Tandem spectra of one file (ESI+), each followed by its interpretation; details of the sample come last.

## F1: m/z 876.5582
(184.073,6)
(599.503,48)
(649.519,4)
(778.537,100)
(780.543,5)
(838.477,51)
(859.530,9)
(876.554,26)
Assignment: Composition C45H83NO13P+; not identified further. Class: Glycerophospholipids. Observed at 319 s.
Fragment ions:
184.073 C5H15NO4P+
599.503 C39H67O4+
859.530 C45H80O13P+ (NH3 lost)
876.554 precursor

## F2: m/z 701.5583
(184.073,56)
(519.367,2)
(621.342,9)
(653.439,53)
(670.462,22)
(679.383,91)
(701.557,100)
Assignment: SM 34:2;O2, C39H77N2O6P, [M+H]+; sphingomyelin by its class-specific fragments. Sum composition; the individual chains are not resolved. Observed at 321 s.
Fragment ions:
184.073 C5H15NO4P+
701.557 precursor

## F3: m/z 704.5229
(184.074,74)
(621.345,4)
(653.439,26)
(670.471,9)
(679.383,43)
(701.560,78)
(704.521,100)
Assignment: phosphatidylcholine; PC 30:1; C38H74NO8P; [M+H]+. Observed at 321 s.
Fragment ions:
184.074 C5H15NO4P+
704.521 precursor

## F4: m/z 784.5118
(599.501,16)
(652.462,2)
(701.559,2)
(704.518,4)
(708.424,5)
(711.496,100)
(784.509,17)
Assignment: Composition C42H75NO10P+; not identified further. Observed at 321 s.
Fragment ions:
711.496 C40H72O8P+ (C2H3NO2 lost)
784.509 precursor

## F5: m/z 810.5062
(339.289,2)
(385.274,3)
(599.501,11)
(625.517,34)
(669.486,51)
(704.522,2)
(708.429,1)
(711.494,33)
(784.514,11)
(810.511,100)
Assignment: Level 3: PE 42:11 | C47H72NO8P | [M+H]+. Observed at 321 s.
Fragment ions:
339.289 C21H39O3+
810.511 precursor

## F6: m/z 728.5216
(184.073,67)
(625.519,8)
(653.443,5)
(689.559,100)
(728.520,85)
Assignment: phosphatidylcholine; PC 32:3; C40H74NO8P; [M+H]+. Only the total of carbons and double bonds is known. Observed at 324 s.
Fragment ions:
184.073 C5H15NO4P+
728.520 precursor

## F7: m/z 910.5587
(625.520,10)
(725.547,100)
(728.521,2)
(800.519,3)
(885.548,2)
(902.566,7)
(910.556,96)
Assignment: [M+H]+ of PS 46:11, C52H80NO10P (rule-based lipid annotation). Observed at 324 s.

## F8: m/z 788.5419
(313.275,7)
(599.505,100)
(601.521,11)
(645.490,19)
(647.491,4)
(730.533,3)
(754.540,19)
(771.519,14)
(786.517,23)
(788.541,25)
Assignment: Lipid: PG 36:4 (C42H75O10P, [M+NH4]+). Observed at 326 s.
Fragment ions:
313.275 C19H37O3+
599.505 C39H67O4+
601.521 C39H69O4+
771.519 C42H76O10P+ (NH3 lost)
788.541 precursor

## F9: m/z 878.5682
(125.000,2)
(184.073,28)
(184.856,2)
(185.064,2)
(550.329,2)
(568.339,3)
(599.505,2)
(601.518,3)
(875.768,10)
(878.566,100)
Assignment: Fragments are those of a phosphatidylcholine. Mass fits PC 44:12, C52H80NO8P, as [M+H]+. Observed at 326 s.
Fragment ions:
125.000 C2H6O4P+
184.073 C5H15NO4P+
550.329 C30H49NO6P+
568.339 C30H51NO7P+
599.505 C39H67O4+
601.518 C39H69O4+
878.566 precursor

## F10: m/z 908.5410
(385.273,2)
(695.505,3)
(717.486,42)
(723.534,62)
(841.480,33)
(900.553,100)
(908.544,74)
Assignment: PS 46:12, C52H78NO10P, [M+H]+; phosphatidylserine by its class-specific fragments. Observed at 327 s.
Fragment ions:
841.480 C51H70O8P+ (CH9NO2 lost)
908.544 precursor

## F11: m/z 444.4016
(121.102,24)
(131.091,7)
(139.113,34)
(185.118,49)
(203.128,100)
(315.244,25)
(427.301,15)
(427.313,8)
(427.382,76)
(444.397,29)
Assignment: Likely formula C26H50O4 ([M+NH4]+, ion C26H54NO4+). Class: Fatty Acyls. Observed at 328 s.
Fragment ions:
121.102 C9H13+
139.113 C9H15O+
185.118 C10H17O3+
203.128 C10H19O4+
427.382 C26H51O4+ (NH3 lost)
Possible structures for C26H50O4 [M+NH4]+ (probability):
Dioctyl sebacate, CCCCCCCCOC(=O)CCCCCCCCC(=O)OCCCCCCCC, p=0.30
bis(6-methylheptyl) decanedioate, CC(C)CCCCCOC(=O)CCCCCCCCC(=O)OCCCCCC(C)C, p=0.08
bis (2ethylhexyl) sebacate, CCCCC(CC)COC(=O)CCCCCCCCC(=O)OCC(CC)CCCC, p=0.07
bis(2-propylpentyl) decanedioate, CCCC(CCC)COC(=O)CCCCCCCCC(=O)OCC(CCC)CCC, p=0.03
other, p=0.52

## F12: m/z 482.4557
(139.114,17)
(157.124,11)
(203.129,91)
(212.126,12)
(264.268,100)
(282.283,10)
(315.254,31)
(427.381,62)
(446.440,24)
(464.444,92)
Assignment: Head-group and chain ions give ceramide: Cer 18:1;O2/12:0, C30H59NO3, [M+H]+. Observed at 328 s.
Fragment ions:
157.124 C9H17O2+
264.268 C18H34N+
446.440 C30H56NO+ (2 H2O lost)
464.444 C30H58NO2+ (H2O lost)

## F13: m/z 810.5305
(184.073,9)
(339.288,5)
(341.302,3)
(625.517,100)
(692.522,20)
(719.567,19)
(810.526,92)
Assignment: phosphatidylserine; PS 38:5; C44H76NO10P; [M+H]+. Only the total of carbons and double bonds is known. Observed at 330 s.
Fragment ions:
339.288 C21H39O3+
810.526 precursor

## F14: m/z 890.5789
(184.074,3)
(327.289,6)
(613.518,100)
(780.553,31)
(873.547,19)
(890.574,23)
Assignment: Composition C46H85NO13P+; not identified further. Observed at 335 s.
Fragment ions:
327.289 C20H39O3+
613.518 C40H69O4+
873.547 C46H82O13P+ (NH3 lost)
890.574 precursor

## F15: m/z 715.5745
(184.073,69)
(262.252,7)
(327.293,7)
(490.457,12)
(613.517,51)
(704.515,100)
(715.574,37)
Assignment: SM 35:2;O2, C40H79N2O6P, [M+H]+; sphingomyelin by its class-specific fragments. Only the total of carbons and double bonds is known. Observed at 336 s.
Fragment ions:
184.073 C5H15NO4P+
262.252 C18H32N+
715.574 precursor

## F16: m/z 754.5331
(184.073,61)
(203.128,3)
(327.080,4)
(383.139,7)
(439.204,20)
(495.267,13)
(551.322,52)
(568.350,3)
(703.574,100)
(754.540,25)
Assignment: Fragments are those of a phosphatidylcholine. Mass fits PC 34:4, C42H76NO8P, as [M+H]+. Observed at 338 s.
Fragment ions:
184.073 C5H15NO4P+
754.540 precursor

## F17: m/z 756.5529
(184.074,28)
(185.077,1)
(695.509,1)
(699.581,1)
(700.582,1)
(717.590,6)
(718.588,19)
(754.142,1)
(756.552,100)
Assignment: Level 3: PC 34:3 | C42H78NO8P | [M+H]+. Observed at 341 s.
Fragment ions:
184.074 C5H15NO4P+
756.552 precursor

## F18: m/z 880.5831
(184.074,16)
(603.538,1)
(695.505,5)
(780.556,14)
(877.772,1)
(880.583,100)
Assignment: Fragments are those of a phosphatidylcholine. Mass fits PC 44:11, C52H82NO8P, as [M+H]+. Observed at 345 s.
Fragment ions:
184.074 C5H15NO4P+
603.538 C39H71O4+
880.583 precursor

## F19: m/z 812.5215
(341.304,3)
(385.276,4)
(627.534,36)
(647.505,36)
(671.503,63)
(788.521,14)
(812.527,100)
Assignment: Fragments are those of a phosphatidylethanolamine. Mass fits PE 42:10, C47H74NO8P, as [M+H]+. Only the total of carbons and double bonds is known. Observed at 350 s.
Fragment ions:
341.304 C21H41O3+
385.276 C25H37O3+
627.534 C41H71O4+
812.527 precursor

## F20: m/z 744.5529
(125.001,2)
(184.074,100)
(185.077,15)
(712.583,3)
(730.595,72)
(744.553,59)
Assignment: Composition C41H79NO8P+; not identified further. Class: Glycerophospholipids. Observed at 354 s.
Fragment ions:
184.074 C5H15NO4P+
744.553 precursor

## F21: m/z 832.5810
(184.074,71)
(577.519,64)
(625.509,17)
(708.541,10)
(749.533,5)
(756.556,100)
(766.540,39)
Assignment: PC 40:7, C48H82NO8P, [M+H]+; phosphatidylcholine by its class-specific fragments. Only the total of carbons and double bonds is known. Observed at 354 s.
Fragment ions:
184.074 C5H15NO4P+
577.519 C37H69O4+
756.556 C42H79NO8P+ (C6H4 lost)
766.540 C43H77NO8P+ (C5H6 lost)

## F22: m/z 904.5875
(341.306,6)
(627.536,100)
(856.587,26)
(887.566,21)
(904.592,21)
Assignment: Likely formula C47H83O13P ([M+NH4]+, ion C47H87NO13P+). Class: Glycerophospholipids. Observed at 355 s.
Fragment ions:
341.306 C21H41O3+
627.536 C41H71O4+
887.566 C47H84O13P+ (NH3 lost)
904.592 precursor

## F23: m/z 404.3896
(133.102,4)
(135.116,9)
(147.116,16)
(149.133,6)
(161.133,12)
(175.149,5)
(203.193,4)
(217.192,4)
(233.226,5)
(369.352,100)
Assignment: Composition C27H50NO+; not identified further. Class: Steroids and steroid derivatives. Observed at 358 s.
Fragment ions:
133.102 C10H13+
135.116 C10H15+
147.116 C11H15+
149.133 C11H17+
161.133 C12H17+
175.149 C13H19+
233.226 C17H29+
369.352 C27H45+ (H2O + NH3 lost)

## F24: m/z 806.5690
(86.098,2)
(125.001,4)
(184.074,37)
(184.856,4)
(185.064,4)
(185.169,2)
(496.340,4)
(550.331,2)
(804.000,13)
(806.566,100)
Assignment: [M+H]+ of PC 38:6, C46H80NO8P (rule-based lipid annotation). Observed at 361 s.
Fragment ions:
125.001 C2H6O4P+
184.074 C5H15NO4P+
550.331 C30H49NO6P+
806.566 precursor

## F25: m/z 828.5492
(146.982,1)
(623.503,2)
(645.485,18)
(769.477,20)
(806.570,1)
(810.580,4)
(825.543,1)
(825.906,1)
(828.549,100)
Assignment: Likely formula C46H80NO8P ([M+Na]+, ion C46H80NNaO8P+). Observed at 363 s.
Fragment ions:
769.477 C43H71NaO8P+ (C3H9N lost)
828.549 precursor

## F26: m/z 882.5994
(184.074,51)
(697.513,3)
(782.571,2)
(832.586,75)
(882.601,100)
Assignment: Lipid: PC 44:10 (C52H84NO8P, [M+H]+). Observed at 368 s.
Fragment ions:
184.074 C5H15NO4P+
697.513 C40H74O7P+
832.586 C48H83NO8P+ (C4H2 lost)
882.601 precursor

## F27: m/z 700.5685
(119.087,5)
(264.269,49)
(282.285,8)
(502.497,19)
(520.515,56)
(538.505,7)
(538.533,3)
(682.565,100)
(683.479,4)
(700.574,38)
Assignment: HexCer 18:1;O2/16:0, C40H77NO8, [M+H]+; hexosylceramide by its class-specific fragments. Observed at 368 s.
Fragment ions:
119.087 C9H11+
264.269 C18H34N+
502.497 C34H64NO+
682.565 C40H76NO7+ (H2O lost)
700.574 precursor

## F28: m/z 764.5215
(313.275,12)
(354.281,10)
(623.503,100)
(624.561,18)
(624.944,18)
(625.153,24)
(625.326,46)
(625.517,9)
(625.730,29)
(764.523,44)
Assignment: phosphatidylethanolamine; PE 38:6; C43H74NO8P; [M+H]+. Only the total of carbons and double bonds is known. Observed at 369 s.
Fragment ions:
313.275 C19H37O3+
354.281 C24H36NO+
764.523 precursor

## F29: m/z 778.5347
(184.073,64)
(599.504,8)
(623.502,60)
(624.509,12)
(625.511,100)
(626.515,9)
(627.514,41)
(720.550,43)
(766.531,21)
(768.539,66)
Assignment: Level 3: PC 36:6 | C44H76NO8P | [M+H]+. Observed at 374 s.
Fragment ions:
184.073 C5H15NO4P+
599.504 C39H67O4+
627.514 C37H72O5P+

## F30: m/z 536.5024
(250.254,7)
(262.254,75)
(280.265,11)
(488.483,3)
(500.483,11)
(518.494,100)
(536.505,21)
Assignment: Likely formula C34H65NO3 ([M+H]+, ion C34H66NO3+). Class: Sphingolipids. Observed at 376 s.
Fragment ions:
250.254 C17H32N+
262.254 C18H32N+
280.265 C18H34NO+
500.483 C34H62NO+ (2 H2O lost)
518.494 C34H64NO2+ (H2O lost)
536.505 precursor

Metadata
Species: Mus musculus
Sample: time: 1 year old; method: QTOF positive mode; sex: male; material: retinal tissue
Study: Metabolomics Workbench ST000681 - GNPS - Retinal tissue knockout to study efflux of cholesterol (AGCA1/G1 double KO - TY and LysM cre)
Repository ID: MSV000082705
